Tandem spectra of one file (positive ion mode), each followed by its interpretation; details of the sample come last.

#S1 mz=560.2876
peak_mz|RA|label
191.1069|0.094|C12H15O2+
261.1481|0.096|C16H21O3+
437.2321|0.081|C27H33O5+ loss of C3H9NO4
455.2458|0.087|
483.2382|0.170|C28H35O7+ loss of C2H7NO2
497.2568|0.153|
507.2364|0.143|C30H35O7+ loss of 2 H2O + NH3
515.2641|0.355|C29H39O8+ loss of CH3NO
525.2494|0.222|C30H37O8+ loss of H2O + NH3
543.2594|1.000|C30H39O9+ loss of NH3
ID: Ion C30H42NO9+, likely [M+NH4]+ of C30H38O9; structure open. tR 511 s.

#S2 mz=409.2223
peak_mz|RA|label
99.0439|0.090|C5H7O2+
179.1065|1.000|C11H15O2+
205.1224|0.079|C13H17O2+
215.1430|0.088|C15H19O+ loss of C7H14O6
233.1533|0.086|C15H21O2+ loss of C7H12O5
261.1486|0.085|C16H21O3+ loss of C6H12O4
317.1750|0.196|C19H25O4+ loss of C3H8O3
331.1907|0.183|C20H27O4+ loss of C2H6O3
359.1851|0.168|C21H27O5+ loss of CH6O2
391.2128|0.262|C22H31O6+ loss of H2O
ID: The ion is C22H33O7+. tR 521 s.

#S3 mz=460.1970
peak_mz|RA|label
107.0855|0.094|C8H11+
267.1017|0.110|C17H15O3+ loss of C7H15NO5
277.1225|0.189|C19H17O2+ loss of C5H13NO6
285.1123|0.191|C17H17O4+ loss of C7H13NO4
295.1322|0.149|C19H19O3+ loss of C5H11NO5
367.1176|0.197|C21H19O6+ loss of C3H11NO2
385.1280|1.000|C21H21O7+ loss of C3H9NO
425.1871|0.093|
425.2421|0.132|
443.1978|0.133|
ID: Ion C24H30NO8+, likely [M+NH4]+ of C24H26O8; structure open. tR 524 s.
Structure candidates for C24H26O8 [M+NH4]+, most likely first: berkeleyacetal C, CC1OC2OC(=O)C3(C)CC4C5(CO5)C5=CC(=O)OC(C)(C)C5=CC(=O)C4(C)C(C1=O)C23, p=0.10; other, p=0.90

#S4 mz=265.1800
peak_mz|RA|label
121.1011|0.057|
135.0803|0.339|C9H11O+ loss of C7H14O2
149.0960|0.097|C10H13O+ loss of C6H12O2
161.1325|0.064|C12H17+ loss of C4H8O3
163.1117|0.075|C11H15O+ loss of C5H10O2
177.1637|0.090|
187.1479|0.073|
205.1586|1.000|C14H21O+ loss of C2H4O2
247.1692|0.084|
265.1798|0.174|precursor
ID: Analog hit: Canangalia H | COC(=O)C=C(C)CCC1C(C)(O)CCC(O)C1(C)C | [M+H-2H2O]+ | delta +15.9949 | +O. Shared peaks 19, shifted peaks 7. That gives C16H25O3+. The link is tentative. tR 525 s.

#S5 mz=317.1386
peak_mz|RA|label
95.0855|0.095|C7H11+
107.0854|0.085|C8H11+
145.1011|0.084|C11H13+ loss of C7H8O5
159.0804|0.179|C11H11O+ loss of C7H10O4
187.0752|0.221|C12H11O2+ loss of C6H10O3
215.0703|0.147|C13H11O3+ loss of C5H10O2
233.0808|0.363|C13H13O4+ loss of C5H8O
299.1641|0.133|
299.2004|0.131|
317.1380|1.000|precursor
ID: The ion is C18H21O5+. tR 528 s.

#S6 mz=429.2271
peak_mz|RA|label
95.0855|0.368|C7H11+
107.0854|0.427|C8H11+
109.1014|0.359|C8H13+
119.0853|0.342|C9H11+
121.1011|0.343|
133.1011|0.331|C10H13+
135.0804|0.422|C9H11O+
383.2217|0.402|C24H31O4+ loss of CH2O2
411.2175|0.552|C25H31O5+ loss of H2O
429.2286|1.000|precursor
ID: The ion is C25H33O6+. tR 534 s.

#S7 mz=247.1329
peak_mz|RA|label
95.0491|0.070|C6H7O+ loss of C9H12O2
95.0855|0.058|C7H11+ loss of C8H8O3
109.1012|0.061|C8H13+ loss of C7H6O3
123.0440|0.062|C7H7O2+ loss of C8H12O
123.0803|0.214|C8H11O+ loss of C7H8O2
137.0960|0.767|C9H13O+ loss of C6H6O2
201.1272|0.117|C14H17O+ loss of CH2O2
219.1380|1.000|C14H19O2+ loss of CO
229.1223|0.089|C15H17O2+ loss of H2O
247.1329|0.153|precursor
ID: The ion is C15H19O3+. tR 549 s.

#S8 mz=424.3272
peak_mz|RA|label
81.0700|0.244|C6H9+
95.0856|0.167|C7H11+
97.0648|0.148|C6H9O+
99.0804|0.410|C6H11O+
107.0855|0.150|C8H11+
115.0754|0.368|C6H11O2+
117.0910|0.192|C6H13O2+
157.1223|1.000|C9H17O2+
283.2271|0.421|
389.1898|0.160|
ID: Ion C21H46NO7+, likely [M+NH4]+ of C21H42O7; structure open. Likely class: Organooxygen compounds. tR 552 s.
Structure candidates for C21H42O7 [M+NH4]+, most likely first: C=CCOCC(C)OCC(C)OCC(C)OCC(C)OCC(C)OCC(C)O, p=0.41; other, p=0.59

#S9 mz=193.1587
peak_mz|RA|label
81.0700|0.281|C6H9+ loss of C7H12O
93.0699|0.245|C7H9+ loss of C6H12O
95.0855|0.450|C7H11+ loss of C6H10O
105.0699|0.223|C8H9+ loss of C5H12O
109.1012|0.255|C8H13+ loss of C5H8O
119.0855|0.389|C9H11+ loss of C4H10O
133.1011|0.442|C10H13+ loss of C3H8O
147.1168|0.252|C11H15+ loss of C2H6O
175.1481|0.987|C13H19+ loss of H2O
193.1587|1.000|precursor
ID: The ion is C13H21O+. Possibly formed in the source. tR 563 s.

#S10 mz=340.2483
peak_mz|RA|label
85.0648|0.034|
95.0854|0.033|
116.0705|1.000|C5H10NO2+
136.0617|0.075|
294.2426|0.148|C18H32NO2+ loss of CH2O2
340.2486|0.150|precursor
ID: Ion C19H34NO4+, likely [M+H]+ of C19H33NO4; structure open. Likely class: Carboxylic acids and derivatives. tR 571 s.

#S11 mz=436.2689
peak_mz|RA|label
95.0855|0.245|C7H11+
109.1013|0.262|C8H13+
121.1011|0.252|
133.1008|0.240|C10H13+
327.2310|0.432|C22H31O2+ loss of C2H7NO4
355.2270|0.840|C23H31O3+ loss of CH7NO3
373.2372|0.476|C23H33O4+ loss of CH5NO2
383.2217|0.238|C24H31O4+ loss of 2 H2O + NH3
401.2330|1.000|C24H33O5+ loss of H2O + NH3
419.2499|0.262|
ID: Ion C24H38NO6+, likely [M+NH4]+ of C24H34O6; structure open. tR 571 s.
Structure candidates for C24H34O6 [M+NH4]+, most likely first: CC(C)C1=CC23CCC4C(C)(C(=O)O)CCCC4(C)C2CC1C(C(=O)O)C3C(=O)O, p=0.16; CC(C)C1=CC23CCC4C(C)(C(=O)O)CCCC4(C)C2CC1C(OC=O)C3C(=O)O, p=0.04; other, p=0.80

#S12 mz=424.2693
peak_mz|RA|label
107.0855|0.505|C8H11+
109.0648|0.540|C7H9O+
119.0855|0.638|C9H11+
121.1011|0.554|
133.1012|0.506|C10H13+
251.1797|0.764|
269.1898|0.525|
283.2279|0.595|
297.1844|1.000|C20H25O2+ loss of C3H13NO4
389.1938|0.773|
ID: Ion C23H38NO6+, likely [M+NH4]+ of C23H34O6; structure open. tR 572 s.

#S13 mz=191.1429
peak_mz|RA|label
93.0698|0.073|C7H9+ loss of C6H10O
107.0855|0.204|C8H11+ loss of C5H8O
119.0855|0.073|C9H11+ loss of C4H8O
121.1011|0.130|
131.0854|0.067|C10H11+ loss of C3H8O
133.1011|0.077|C10H13+ loss of C3H6O
135.0803|0.096|C9H11O+ loss of C4H8
135.1167|0.211|C10H15+ loss of C3H4O
173.1324|0.092|C13H17+ loss of H2O
191.1429|1.000|precursor
ID: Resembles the [M+H-2H2O]+ spectrum of Dihydrojasmonic Acid (CCCCCC1C(=O)CCC1CC(=O)O, m/z 177.1274); the precursor differs by +CH2. 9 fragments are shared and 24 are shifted. Ion formula C13H19O+. Suggests one more CH2 (methylated form or homolog). The formula is firmer than the structure. tR 577 s.

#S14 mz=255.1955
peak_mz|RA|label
81.0700|0.401|C6H9+ loss of C9H18O3
95.0855|0.480|C7H11+ loss of C8H16O3
107.0855|0.284|C8H11+ loss of C7H16O3
109.1011|0.482|C8H13+ loss of C7H14O3
121.1011|0.357|
137.0960|0.296|C9H13O+ loss of C6H14O2
161.1325|0.319|C12H17+ loss of C3H10O3
195.1378|0.325|C12H19O2+ loss of C3H8O
201.1637|0.385|C15H21+ loss of 3 H2O
237.1849|1.000|C15H25O2+ loss of H2O
ID: The ion is C15H27O3+. tR 584 s.

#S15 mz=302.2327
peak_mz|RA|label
81.0701|0.088|C6H9+
85.0650|0.080|C5H9O+
95.0493|0.042|C6H7O+
95.0856|0.143|C7H11+
102.0550|0.377|C4H8NO2+
109.1012|0.075|C8H13+ loss of C8H19NO4
113.0597|0.135|C6H9O2+ loss of C10H23NO2
120.0656|1.000|C4H10NO3+ loss of C12H22O
131.0704|0.101|C6H11O3+ loss of C10H21NO
256.2193|0.055|
ID: Ion C16H32NO4+, likely [M+H]+ of C16H31NO4; structure open. tR 589 s.

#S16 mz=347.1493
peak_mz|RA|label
97.0284|1.000|C5H5O2+
107.0491|0.086|C7H7O+
135.0440|0.499|C8H7O2+
159.1168|0.066|C12H15+ loss of C7H8O6
177.1273|0.083|C12H17O+ loss of C7H6O5
187.1118|0.066|C13H15O+ loss of C6H8O5
205.1224|0.712|C13H17O2+ loss of C6H6O4
232.1094|0.090|
233.1173|0.631|C14H17O3+ loss of C5H6O3
329.1385|0.180|C19H21O5+ loss of H2O
ID: The ion is C19H23O6+. tR 592 s.

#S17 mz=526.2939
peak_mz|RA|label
79.0545|0.150|C6H7+
81.0701|0.138|C6H9+
91.0543|0.161|C7H7+
93.0700|0.212|C7H9+
95.0857|0.146|C7H11+
105.0700|0.143|C8H9+
107.0856|0.140|C8H11+
119.0856|0.124|C9H11+
131.0856|0.132|C10H11+
385.2739|1.000|C25H37O3+ loss of C2H8NO4P
ID: [M+H]+ of LPE 22:6, C27H44NO7P (rule-based lipid annotation). tR 596 s.

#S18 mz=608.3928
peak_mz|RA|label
81.0701|0.148|C6H9+
83.0857|0.060|C6H11+
93.0699|0.117|C7H9+
95.0856|0.112|C7H11+
97.1013|0.094|C7H13+
121.1012|0.176|
135.1169|0.056|C10H15+
139.1118|0.175|C9H15O+
213.1485|0.127|C12H21O3+
467.3736|1.000|C28H51O5+ loss of C2H8NO4P
ID: The ion is C30H59NO9P+. Likely class: Glycerophospholipids. tR 619 s.

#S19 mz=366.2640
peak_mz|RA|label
85.0649|0.159|C5H9O+
89.0598|0.340|
133.0860|0.186|
195.1228|0.216|
257.1898|0.182|C18H25O+ loss of C3H11NO3
275.2008|0.183|C18H27O2+ loss of C3H9NO2
299.2005|0.179|C20H27O2+ loss of CH9NO2
317.2112|1.000|C20H29O3+ loss of CH7NO
325.1782|0.304|
349.2962|0.195|
ID: Ion C21H36NO4+, likely [M+NH4]+ of C21H32O4; structure open. tR 630 s.

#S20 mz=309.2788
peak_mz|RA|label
81.0701|0.568|C6H9+
83.0857|1.000|C6H11+
95.0856|0.731|C7H11+
97.1013|0.839|C7H13+
109.1013|0.766|C8H13+
111.1169|0.546|C8H15+ loss of C12H22O2
123.1168|0.596|C9H15+ loss of C11H22O2
137.1325|0.318|C10H17+ loss of C10H20O2
147.1168|0.318|C11H15+ loss of C9H22O2
273.2578|0.354|C20H33+ loss of 2 H2O
ID: The ion is C20H37O2+. tR 631 s.

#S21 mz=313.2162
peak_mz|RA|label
81.0700|0.319|C6H9+
83.0856|0.205|C6H11+
91.0541|0.196|C7H7+
93.0699|0.218|C7H9+
95.0855|0.404|C7H11+
107.0855|0.251|C8H11+
109.1011|0.305|C8H13+
119.0854|0.189|C9H11+ loss of C12H18O2
145.1009|0.191|C11H13+ loss of C10H16O2
313.2161|1.000|precursor
ID: The ion is C21H29O2+. tR 638 s.

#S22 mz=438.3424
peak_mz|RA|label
81.0700|0.102|C6H9+
89.0598|0.592|C4H9O2+
93.0699|0.115|C7H9+
95.0856|0.159|C7H11+
107.0856|0.120|C8H11+
109.1013|0.140|C8H13+
121.1010|0.119|
133.0860|0.367|C6H13O3+
195.1227|1.000|C8H19O5+
227.2006|0.383|C14H27O2+
ID: Ion C22H48NO7+, likely [M+NH4]+ of C22H44O7; structure open. tR 640 s.
Structure candidates for C22H44O7 [M+NH4]+, most likely first: CCCCCCCCCCCC(=O)OCCOCCOCCOCCOCCO, p=0.44; other, p=0.56

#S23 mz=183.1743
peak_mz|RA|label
81.0700|0.224|C6H9+ loss of C6H14O
83.0856|0.046|C6H11+ loss of C6H12O
85.0649|0.279|C5H9O+ loss of C7H14
85.1012|0.089|C6H13+ loss of C6H10O
95.0855|0.225|C7H11+ loss of C5H12O
109.1012|0.128|C8H13+ loss of C4H10O
113.0960|0.074|C7H13O+ loss of C5H10
113.9636|0.026|
127.1117|0.036|C8H15O+ loss of C4H8
183.1743|1.000|precursor
ID: Ion C12H23O+, likely [M+H]+ of C12H22O; structure open. tR 648 s.
Structure candidates for C12H22O [M+H]+, most likely first: 2-methylundec-2-en-4-one, CCCCCCCC(=O)C=C(C)C, p=0.18; 3-methylundec-2-en-4-one, CC=C(C)C(=O)CCCCCCC, p=0.04; other, p=0.78

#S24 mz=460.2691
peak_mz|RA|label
109.1011|0.191|C8H13+
200.0551|0.411|C8H10NO5+
201.1635|1.000|C15H21+
202.0707|0.248|C8H12NO5+
203.1794|0.540|C15H23+
217.1950|0.195|C16H25+
241.1949|0.250|C18H25+
242.1019|0.260|C11H16NO5+
442.2585|0.852|C26H36NO5+ loss of H2O
460.2682|0.520|precursor
ID: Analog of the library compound (CC=C(C)C1C=CC2CC(C)CC(C)C2C1C(O)=C1C(=O)NC(CC(C)(O)C(=O)O)C1=O); mass difference +14.0157, +CH2. (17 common, 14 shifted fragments) Likely C26H37NO6, observed as [M+H]+. The formula is firmer than the structure. tR 649 s.

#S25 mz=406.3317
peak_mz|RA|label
95.0855|0.299|C7H11+
107.0855|0.333|C8H11+
121.1011|0.320|
133.1011|0.357|C10H13+
175.1481|0.286|C13H19+
177.1637|0.460|C13H21+
189.1636|0.332|C14H21+
353.2838|1.000|C25H37O+ loss of 2 H2O + NH3
371.2947|0.661|C25H39O2+ loss of H2O + NH3
389.3048|0.579|C25H41O3+ loss of NH3
ID: The ion is C25H44NO3+. tR 650 s.

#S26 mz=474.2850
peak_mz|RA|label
81.0700|0.155|C6H9+
95.0855|0.167|C7H11+
97.0648|0.421|C6H9O+
107.0855|0.173|C8H11+
109.1012|0.158|C8H13+
115.0753|1.000|C6H11O2+
121.1010|0.199|
133.1010|0.149|C10H13+
456.2735|0.281|C27H38NO5+ loss of H2O
474.2792|0.172|precursor
ID: The ion is C27H40NO6+. tR 658 s.

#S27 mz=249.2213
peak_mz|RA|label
95.0855|0.096|C7H11+ loss of C10H18O
107.0852|0.071|C8H11+ loss of C9H18O
109.0647|0.059|C7H9O+ loss of C10H20
109.1010|0.078|C8H13+ loss of C9H16O
121.1011|0.062|
123.0804|0.179|C8H11O+ loss of C9H18
165.1272|0.073|C11H17O+ loss of C6H12
179.1431|0.072|C12H19O+ loss of C5H10
207.1745|0.077|C14H23O+ loss of C3H6
249.2213|1.000|precursor
ID: Ion C17H29O+, likely [M+H]+ of C17H28O; structure open. tR 665 s.

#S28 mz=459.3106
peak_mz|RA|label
81.0700|0.139|C6H9+
83.0856|0.131|C6H11+
93.0699|0.139|C7H9+
95.0854|0.208|C7H11+
107.0855|0.181|C8H11+
121.1010|0.147|
149.1324|0.398|C11H17+
191.1064|0.197|C12H15O2+
219.2106|0.131|C16H27+
315.2318|1.000|C21H31O2+ loss of C7H12O3
ID: The ion is C28H43O5+. Likely class: Prenol lipids. tR 667 s.

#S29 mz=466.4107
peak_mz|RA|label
81.0700|0.134|C6H9+
85.1013|0.163|C6H13+
89.0599|1.000|
107.0858|0.094|C8H11+
109.1011|0.138|C8H13+
125.0963|0.105|C8H13O+
133.0858|0.721|
177.1120|0.125|
181.0494|0.110|
239.1493|0.637|C10H23O6+
ID: Ion C25H56NO6+, likely [M+NH4]+ of C25H52O6; structure open. Likely class: Organooxygen compounds. tR 694 s.
Structure candidates for C25H52O6 [M+NH4]+, most likely first: CCCCCCCCCCCCCCCOCCOCCOCCOCCOCCO, p=0.53; other, p=0.47

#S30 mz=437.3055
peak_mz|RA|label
81.0700|0.546|C6H9+
93.0699|0.302|C7H9+
95.0857|0.373|C7H11+
107.0492|1.000|
107.0857|0.284|C8H11+
109.1011|0.287|C8H13+
119.0854|0.269|C9H11+
121.1010|0.340|
145.1012|0.269|C11H13+
163.1122|0.431|C11H15O+
ID: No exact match. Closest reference: enoxolone, CC1(C(=O)O)CCC2(C)CCC3(C)C(=CC(=O)C4C5(C)CCC(O)C(C)(C)C5CCC43C)C2C1 ([M+H-H2O]+ 453.3363), shifted by -16.0313 (-CH4). 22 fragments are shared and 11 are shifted. That gives C29H41O3+. The formula is firmer than the structure. tR 700 s.

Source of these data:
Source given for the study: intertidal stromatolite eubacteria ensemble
Instrument: Q Exactive
Run details: method: C18 reverse phase, positive ESI, Q Exactive; site: S4; setting: stromatolite barrage pool; material: pool water (dissolved organic matter)
Project: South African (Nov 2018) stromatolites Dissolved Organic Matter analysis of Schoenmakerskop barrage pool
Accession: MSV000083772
